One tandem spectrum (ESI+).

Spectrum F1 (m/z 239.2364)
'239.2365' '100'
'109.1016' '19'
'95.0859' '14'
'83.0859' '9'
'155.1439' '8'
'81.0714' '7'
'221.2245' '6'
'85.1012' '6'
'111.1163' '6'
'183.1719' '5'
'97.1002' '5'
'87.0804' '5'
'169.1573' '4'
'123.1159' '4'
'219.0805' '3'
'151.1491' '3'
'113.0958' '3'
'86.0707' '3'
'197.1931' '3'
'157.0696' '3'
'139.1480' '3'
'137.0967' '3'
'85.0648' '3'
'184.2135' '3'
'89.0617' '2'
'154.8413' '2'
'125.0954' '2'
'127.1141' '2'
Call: Ion formula C16H31O+; adduct and structure open. Observed at 5.8 min.
Fragment ions: 83.0859: C6H11+ loss of C10H20O; 85.0648: C5H9O+ loss of C11H22; 85.1012: C6H13+ loss of C10H18O; 87.0804: C5H11O+ loss of C11H20; 95.0859: C7H11+ loss of C9H20O; 97.1002: C7H13+ loss of C9H18O; 109.1016: C8H13+ loss of C8H18O; 111.1163: C8H15+ loss of C8H16O; 113.0958: C7H13O+ loss of C9H18; 123.1159: C9H15+ loss of C7H16O; 125.0954: C8H13O+ loss of C8H18; 139.1480: C10H19+ loss of C6H12O; 169.1573: C11H21O+ loss of C5H10; 221.2245: C16H29+ loss of H2O; 239.2365: C16H31O+ precursor

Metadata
MS platform: maXis
Study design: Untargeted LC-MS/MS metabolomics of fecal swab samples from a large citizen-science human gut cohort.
Sample metadata: run type: blank
Project: AmericanGut3K dataset
